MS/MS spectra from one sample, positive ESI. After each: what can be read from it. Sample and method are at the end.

Spectrum(spectrum_id=1, z="1+", energy=35, precursor_mz=387.1786, msms=[(105.070,10000,"C8H9+"),(121.065,1454,"C8H9O+"),(175.015,441),(93.070,395),(69.034,391),(119.049,335),(331.130,249),(83.050,238),(105.042,205),(111.044,188),(85.029,161),(129.055,139),(105.102,105)])
Annotation: Likely formula C22H26O6 ([M+H]+, ion C22H27O6+). Estimated probability 0.91. RT 2.1 min.
Ranked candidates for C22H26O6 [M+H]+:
- Cc1ccc(C2OC3COC(c4ccc(C)cc4)OC3C(C(O)CO)O2)cc1 (51%)
- Cc1ccc(C2OCC(C3OC(c4ccc(C)cc4)OC3C(O)CO)O2)cc1 (5%)
- Cc1ccc(C2OCC(C(O)C(O)C3COC(c4ccc(C)cc4)O3)O2)cc1 (4%)
- other (40%)

Spectrum(spectrum_id=2, z="1+", energy=35, precursor_mz=544.3375, msms=[(184.073,10000,"C5H15NO4P+"),(104.107,4165,"C5H14NO+"),(86.097,1478,"C5H12N+"),(125.000,679,"C2H6O4P+"),(60.081,256),(184.005,139),(184.106,107)])
Annotation: LPC 20:4, C28H50NO7P, [M+H]+; lysophosphatidylcholine by its class-specific fragments. RT 1.7 min.

Spectrum(spectrum_id=3, z="1+", energy=35, precursor_mz=198.0866, msms=[(110.071,10000,"C5H8N3+ histidine immonium"),(156.076,5845,"C6H10N3O2+ loss of C2H2O"),(152.081,4807,"C7H10N3O+ loss of CH2O2"),(198.087,1753,"C8H12N3O3+ precursor"),(180.077,608,"C8H10N3O2+ loss of H2O"),(95.061,592,"C5H7N2+"),(110.040,202),(134.072,174,"C7H8N3+ loss of CH2O2 + H2O"),(110.101,169),(152.108,135),(152.029,134),(164.167,120),(156.022,117)])
Annotation: Level 2: N-Acetylhistidine | C8H11N3O3 | [M+H]+ | CC(=O)NC(Cc1cnc[nH]1)C(=O)O No standard was run, so an isomer is possible. (Organic acids and derivatives / Carboxylic acids and derivatives). RT 4.7 min.

Spectrum(spectrum_id=4, z="1+", energy=35, precursor_mz=183.0857, msms=[(69.034,10000,"C4H5O+"),(111.044,4099,"C6H7O2+ loss of H8O4"),(83.050,3906,"C5H7O+"),(129.054,3430,"C6H9O3+ loss of 3 H2O"),(85.029,3162,"C4H5O2+ loss of C2H10O4"),(99.044,2169,"C5H7O2+ loss of CH8O4"),(87.044,1562,"C4H7O2+ loss of C2H8O4"),(103.039,1388,"C4H7O3+ loss of C2H8O3"),(61.029,1085,"C2H5O2+"),(137.079,1028),(57.034,931,"C3H5O+"),(81.034,820,"C5H5O+"),(71.050,809,"C4H7O+"),(147.065,794,"C6H11O4+ loss of 2 H2O"),(166.057,537),(117.055,499,"C5H9O3+ loss of CH6O3"),(73.029,465,"C3H5O2+"),(91.040,440,"C3H7O3+ loss of C3H8O3"),(124.048,438),(120.053,265),(148.047,202),(86.032,196),(130.049,193),(136.075,173),(147.075,172),(101.060,166),(165.076,164,"C6H13O5+ loss of H2O"),(75.045,161,"C3H7O2+")])
Annotation: [M+H]+ of C6H14O6. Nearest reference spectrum Mannitol, OCC(O)C(O)C(O)C(O)CO; the fit is partial, so an isomer is as likely. Compound class: Organic oxygen compounds > Organooxygen compounds. RT 6.7 min.

Spectrum(spectrum_id=5, z="1+", energy=35, precursor_mz=191.1018, msms=[(116.071,10000,"C5H10NO2+ loss of C2H5NO2"),(102.055,3628,"C4H8NO2+ loss of C3H7NO2"),(191.102,640,"C7H15N2O4+ precursor"),(145.097,546,"C6H13N2O2+ loss of CH2O2"),(173.092,427,"C7H13N2O3+ loss of H2O"),(90.055,345),(59.050,301),(56.050,290),(88.076,246),(70.066,238),(116.040,155),(116.106,145),(117.074,112)])
Annotation: Likely formula C7H14N2O4 ([M+H]+, ion C7H15N2O4+). Likely class: Carboxylic acids and derivatives. Estimated probability 0.99. RT 6.2 min.
Ranked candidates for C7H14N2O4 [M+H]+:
- 2-[2-[carboxymethyl(methyl)amino]ethylamino]acetic acid, CN(CCNCC(=O)O)CC(=O)O (in silico) (11%)
- CC(NCCNCC(=O)O)C(=O)O (in silico) (6%)
- other (83%)

Spectrum(spectrum_id=6, z="1+", energy=35, precursor_mz=147.0759, msms=[(129.066,10000,"C5H9N2O2+ loss of H2O"),(86.060,3401,"C4H8NO+ loss of CH3NO2"),(104.071,2150,"C4H10NO2+ loss of HNCO"),(130.050,2102),(84.045,1560,"C4H6NO+ loss of CH5NO2"),(123.964,1292),(116.071,1255),(112.039,1122,"C5H6NO2+ loss of H2O + NH3"),(69.034,892,"C4H5O+ loss of CH6N2O2"),(58.066,870,"C3H8N+ loss of C2H3NO3"),(73.040,450,"C2H5N2O+ loss of C3H6O2"),(101.071,326,"C4H9N2O+ loss of CH2O2"),(72.081,250),(129.104,191),(147.077,179,"C5H11N2O3+ precursor"),(130.086,134),(129.022,113),(84.082,108),(119.069,107)])
Annotation: Tentative: beta-Ureidoisobutyric acid (C5H10N2O3, [M+H]+), CC(CNC(N)=O)C(=O)O, or a close isomer. Compound class: Organic acids and derivatives > Organic carbonic acids and derivatives. RT 5.2 min.

Spectrum(spectrum_id=7, z="1+", energy=35, precursor_mz=110.0713, msms=[(110.071,10000,"C5H8N3+ precursor"),(83.061,3218,"C4H7N2+ loss of HCN"),(93.045,2627,"C5H5N2+ loss of NH3"),(81.045,222,"C4H5N2+ loss of CH3N"),(56.050,154,"C3H6N+ loss of C2H2N2"),(82.053,97),(93.021,78)])
Annotation: Likely formula C5H7N3 ([M+H]+, ion C5H8N3+). Estimated probability 0.91. RT 7.0 min.
Ranked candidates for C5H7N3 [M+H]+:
- 2-(1H-imidazol-5-yl)ethenamine, NC=Cc1cnc[nH]1 (7%)
- 3,4-diaminopyridine, N=c1cc[nH]cc1N (4%)
- other (89%)

Spectrum(spectrum_id=8, z="1+", energy=35, precursor_mz=284.0785, msms=[(146.027,10000,"C5H8NO2S+"),(100.022,7261,"C4H6NS+"),(122.027,6870,"C3H8NO2S+"),(85.029,3901,"C4H5O2+"),(164.037,2678,"C5H10NO3S+"),(158.026,1544,"C6H8NO2S+"),(188.037,1514,"C7H10NO3S+ loss of C2H8O4"),(127.039,1486,"C6H7O3+"),(103.039,1445,"C4H7O3+"),(126.022,1140,"C2H8NO3S+"),(97.029,1128,"C5H5O2+"),(118.032,1100,"C4H8NOS+"),(105.000,964,"C3H5O2S+"),(212.037,831,"C9H10NO3S+ loss of H8O4"),(248.058,826,"C9H14NO5S+ loss of 2 H2O"),(200.037,811,"C8H10NO3S+ loss of CH8O4"),(171.011,797,"C7H7O3S+"),(184.042,782,"C8H10NO2S+"),(230.048,749,"C9H12NO4S+ loss of 3 H2O"),(98.990,645,"C4H3OS+"),(142.032,616,"C6H8NOS+"),(60.045,604,"C2H6NO+"),(145.049,602,"C6H9O4+"),(104.071,582,"C4H10NO2+"),(202.052,569,"C8H12NO3S+ loss of CH6O4"),(109.028,542,"C6H5O2+"),(120.065,515,"C4H10NO3+"),(166.031,483,"C8H8NOS+")])
Annotation: Likely formula C9H17NO7S ([M+H]+, ion C9H18NO7S+). Estimated probability 0.96. RT 7.1 min.
Ranked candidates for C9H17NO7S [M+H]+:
- O=C(O)C1CSC(C(O)C(O)C(O)C(O)CO)N1 (16%)
- O=C(O)C(CS)NC1OC(CO)C(O)C(O)C1O (4%)
- O=CC(NC(CS)C(=O)O)C(O)C(O)C(O)CO (4%)
- other (76%)

Spectrum(spectrum_id=9, z="1+", energy=35, precursor_mz=282.1171, msms=[(120.065,10000,"C4H10NO3+"),(102.055,3499,"C4H8NO2+"),(144.065,3301,"C6H10NO3+"),(162.076,3064,"C6H12NO4+"),(74.060,2788,"C3H8NO+"),(116.071,2571,"C5H10NO2+"),(98.060,2366,"C5H8NO+"),(85.029,2128,"C4H5O2+"),(246.097,1859,"C10H16NO6+ loss of 2 H2O"),(97.029,1240,"C5H5O2+"),(202.070,1097,"C8H12NO5+ loss of C2H8O3"),(198.075,1022,"C9H12NO4+ loss of CH8O4"),(200.091,958,"C9H14NO4+ loss of CH6O4"),(186.076,934,"C8H12NO4+ loss of C2H8O4"),(156.065,835,"C7H10NO3+"),(127.039,820,"C6H7O3+"),(132.065,550,"C5H10NO3+"),(103.039,417,"C4H7O3+"),(152.070,384),(140.070,379),(86.060,370),(184.060,369),(228.086,361),(110.060,340),(264.106,339),(218.101,332),(69.034,331),(138.055,331)])
Annotation: Likely formula C10H19NO8 ([M+H]+, ion C10H20NO8+). Estimated probability 0.98. RT 6.7 min.
Ranked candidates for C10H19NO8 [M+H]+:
- CC(O)C(NC1OC(CO)C(O)C(O)C1O)C(=O)O (17%)
- O-(alpha-mannosyl)-threonine, CC(OC1OC(CO)C(O)C(O)C1O)C(N)C(=O)O (10%)
- CC(O)C(NC1(CO)OC(CO)C(O)C1O)C(=O)O (5%)
- other (68%)

Spectrum(spectrum_id=10, z="1+", energy=35, precursor_mz=252.1067, msms=[(90.055,10000,"C3H8NO2+"),(86.060,7744,"C4H8NO+"),(132.066,7075,"C5H10NO3+"),(104.107,6606,"C5H14NO+"),(143.057,6182),(188.091,6074,"C8H14NO4+ loss of CH2O2 + H2O"),(217.108,5454),(173.081,5420,"C8H13O4+ loss of CH5NO3"),(170.082,5298,"C8H12NO3+ loss of CH6O4"),(216.086,4910,"C9H14NO5+ loss of 2 H2O"),(234.044,3960),(85.029,3950,"C4H5O2+"),(83.887,2769)])
Annotation: The ion is C9H18NO7+. Estimated probability 0.98. RT 6.6 min.

Spectrum(spectrum_id=11, z="1+", energy=35, precursor_mz=208.1173, msms=[(190.107,10000,"C8H16NO4+ loss of H2O"),(172.096,7744,"C8H14NO3+ loss of 2 H2O"),(88.076,7490,"C4H10NO+"),(85.029,6030,"C4H5O2+"),(121.084,2322),(208.117,1890,"C8H18NO5+ precursor"),(97.029,1874,"C5H5O2+"),(58.066,1868,"C3H8N+"),(127.039,1724,"C6H7O3+ loss of C2H11NO2"),(120.082,1588),(154.087,1432),(112.077,1162,"C6H10NO+ loss of C2H8O4"),(103.040,1158),(145.051,1156),(146.118,1053,"C7H16NO2+ loss of CH2O3"),(144.066,1004,"C6H10NO3+ loss of C2H8O2"),(61.029,889,"C2H5O2+"),(109.029,787,"C6H5O2+ loss of C2H13NO3"),(69.034,776,"C4H5O+"),(126.092,678,"C7H12NO+ loss of CH6O4"),(100.077,657),(87.045,541,"C4H7O2+"),(124.076,510,"C7H10NO+ loss of CH8O4"),(143.058,497),(130.087,480,"C6H12NO2+ loss of C2H6O3"),(91.040,466,"C3H7O3+"),(99.045,462,"C5H7O2+"),(59.050,459,"C3H7O+")])
Annotation: Likely formula C8H17NO5 ([M+H]+, ion C8H18NO5+). Likely class: Organooxygen compounds. Estimated probability 0.99. RT 3.8 min.
Ranked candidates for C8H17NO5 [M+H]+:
- 2-(ethylamino)-6-(hydroxymethyl)oxane-3,4,5-triol, CCNC1OC(CO)C(O)C(O)C1O (15%)
- 3-(ethylamino)-6-(hydroxymethyl)oxane-2,4,5-triol, CCNC1C(O)OC(CO)C(O)C1O (9%)
- 2-(ethylamino)-3,4,5,6-tetrahydroxyhexanal, CCNC(C=O)C(O)C(O)C(O)CO (5%)
- other (71%)

Spectrum(spectrum_id=12, z="1+", energy=35, precursor_mz=520.3379, msms=[(184.073,10000,"C5H15NO4P+"),(104.107,4270,"C5H14NO+"),(86.097,1372,"C5H12N+"),(125.000,542,"C2H6O4P+"),(60.081,266),(184.100,159),(184.008,144),(502.328,128),(337.273,125)])
Annotation: [M+H]+ of LPC 18:2, C26H50NO7P (rule-based lipid annotation). RT 1.7 min.

Spectrum(spectrum_id=13, z="1+", energy=35, precursor_mz=136.0752, msms=[(136.075,10000,"C8H10NO+ precursor"),(91.055,7061,"C7H7+ loss of CH3NO"),(119.049,6152,"C8H7O+ loss of NH3"),(118.066,260),(107.049,258),(93.065,198),(90.038,189),(91.034,180),(91.078,172),(119.084,148)])
Annotation: The ion is C8H10NO+. May be an in-source fragment. Estimated probability 1.00. RT 6.0 min.

Spectrum(spectrum_id=14, z="1+", energy=35, precursor_mz=101.0710, msms=[(84.045,10000,"C4H6NO+ loss of NH3"),(56.050,900,"C3H6N+ loss of CH3NO"),(101.071,268,"C4H9N2O+ precursor"),(84.066,213),(59.061,138)])
Annotation: The ion is C4H9N2O+. Estimated probability 1.00. RT 7.5 min.

Spectrum(spectrum_id=15, z="1+", energy=35, precursor_mz=208.1173, msms=[(190.107,10000,"C8H16NO4+ loss of H2O"),(172.096,6582,"C8H14NO3+ loss of 2 H2O"),(88.076,6411,"C4H10NO+"),(85.029,5244,"C4H5O2+"),(121.084,2500),(127.039,2083,"C6H7O3+ loss of C2H11NO2"),(97.029,1632,"C5H5O2+"),(58.066,1516,"C3H8N+"),(103.039,1504,"C4H7O3+"),(208.117,1152,"C8H18NO5+ precursor"),(120.081,950),(154.086,858,"C8H12NO2+ loss of 3 H2O"),(69.034,794,"C4H5O+"),(112.076,779,"C6H10NO+ loss of C2H8O4"),(61.029,722,"C2H5O2+"),(145.050,671,"C6H9O4+ loss of C2H9NO"),(73.029,649,"C3H5O2+"),(144.066,584,"C6H10NO3+ loss of C2H8O2"),(124.076,580,"C7H10NO+ loss of CH8O4"),(99.044,551,"C5H7O2+"),(109.028,546,"C6H5O2+ loss of C2H13NO3"),(91.040,518,"C3H7O3+"),(100.076,468,"C5H10NO+"),(143.058,423),(59.050,411,"C3H7O+"),(126.092,396),(145.067,383),(60.045,363)])
Annotation: Likely formula C8H17NO5 ([M+H]+, ion C8H18NO5+). Likely class: Organooxygen compounds. Estimated probability 0.99. RT 4.2 min.
Ranked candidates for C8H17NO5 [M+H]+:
- 2-(ethylamino)-6-(hydroxymethyl)oxane-3,4,5-triol, CCNC1OC(CO)C(O)C(O)C1O (15%)
- 3-(ethylamino)-6-(hydroxymethyl)oxane-2,4,5-triol, CCNC1C(O)OC(CO)C(O)C1O (9%)
- 2-(ethylamino)-3,4,5,6-tetrahydroxyhexanal, CCNC(C=O)C(O)C(O)C(O)CO (5%)
- other (71%)

Spectrum(spectrum_id=16, z="1+", energy=35, precursor_mz=387.1786, msms=[(105.070,10000,"C8H9+"),(121.065,1565,"C8H9O+"),(175.015,498),(69.034,431,"C4H5O+"),(93.070,430,"C7H9+"),(119.049,400),(111.044,214),(331.130,214),(83.050,211),(105.042,196),(129.054,142),(275.067,132),(85.029,128),(79.054,103)])
Annotation: Likely formula C22H26O6 ([M+H]+, ion C22H27O6+). Estimated probability 0.90. RT 1.6 min.
Ranked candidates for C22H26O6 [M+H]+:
- Cc1ccc(C2OC3COC(c4ccc(C)cc4)OC3C(C(O)CO)O2)cc1 (51%)
- Cc1ccc(C2OCC(C3OC(c4ccc(C)cc4)OC3C(O)CO)O2)cc1 (5%)
- Cc1ccc(C2OCC(C(O)C(O)C3COC(c4ccc(C)cc4)O3)O2)cc1 (4%)
- other (40%)

Spectrum(spectrum_id=17, z="1+", energy=35, precursor_mz=568.3390, msms=[(184.073,10000,"C5H15NO4P+"),(104.107,4568,"C5H14NO+"),(86.097,1649,"C5H12N+"),(125.000,734,"C2H6O4P+"),(285.297,456),(284.294,400,"C18H38NO+"),(60.081,309),(286.300,161),(184.138,143),(368.351,130),(123.117,106),(184.000,104)])
Annotation: Fragments are those of a lysophosphatidylcholine. Mass fits LPC 22:6, C30H50NO7P, as [M+H]+. Double-bond position and branching are not determined. RT 1.7 min.

Spectrum(spectrum_id=18, z="1+", energy=35, precursor_mz=159.0507, msms=[(61.040,10000),(99.019,9170,"C3H3N2O2+ loss of CH4N2O"),(116.045,5396,"C3H6N3O2+ loss of HNCO"),(73.040,4167,"C2H5N2O+ loss of C2H2N2O2"),(72.045,1218,"C3H6NO+ loss of CHN3O2"),(114.055,812),(88.051,797),(131.056,619),(88.061,420),(88.865,394),(101.086,383),(63.918,349)])
Annotation: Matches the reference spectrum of Allantoin. Formula C4H6N4O3, ion [M+H]+, structure NC(=O)NC1NC(=O)NC1=O. Alternative with the same formula: allantonin (NC(=O)Nc1[nH]c(=O)[nH]c1O). Compound class: Organoheterocyclic compounds / Azoles. RT 6.8 min.

Spectrum(spectrum_id=19, z="1+", energy=35, precursor_mz=139.0498, msms=[(121.039,10000,"C6H5N2O+ loss of H2O"),(139.050,9385,"C6H7N2O2+ precursor"),(57.034,576,"C3H5O+ loss of C3H2N2O"),(65.006,470),(87.031,422),(122.023,410,"C6H4NO2+ loss of NH3"),(86.113,352),(52.906,322),(54.986,317)])
Annotation: Likely formula C6H6N2O2 ([M+H]+, ion C6H7N2O2+). Estimated probability 0.70. RT 3.6 min.
Ranked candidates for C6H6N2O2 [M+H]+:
- Urocanic acid, O=C(O)C=Cc1cnc[nH]1 (46%)
- 2-aminonicotinic acid, Nc1ncccc1C(=O)O (9%)
- Nicoxamat, O=C(NO)c1cccnc1 (9%)
- other (36%)

Spectrum(spectrum_id=20, z="1+", energy=35, precursor_mz=420.1999, msms=[(119.049,10000,"C8H7O+"),(120.052,1296),(137.059,533,"C8H9O2+"),(129.054,482,"C6H9O3+"),(69.034,428,"C4H5O+"),(111.044,291),(265.106,247),(83.049,243),(81.034,218),(147.065,189),(121.065,169),(105.070,163),(119.083,157),(119.011,126),(91.054,125),(99.044,115),(93.070,111),(85.029,100)])
Annotation: Likely formula C22H26O7 ([M+NH4]+, ion C22H30NO7+). Likely class: Benzene and substituted derivatives. Estimated probability 0.97. RT 1.7 min.

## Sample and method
Organism or sample type: Mus musculus
MS platform: Thermo Q Exactive Orbitrap
Study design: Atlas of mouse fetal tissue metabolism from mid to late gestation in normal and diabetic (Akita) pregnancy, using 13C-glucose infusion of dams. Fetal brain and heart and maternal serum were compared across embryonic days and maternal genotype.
Genotype: wild type dam
Material: maternal serum
Time: embryonic day 15
Health: normal pregnancy (euglycemic)
Treatment: 13C-glucose infusion of dam for 3 hours
Study: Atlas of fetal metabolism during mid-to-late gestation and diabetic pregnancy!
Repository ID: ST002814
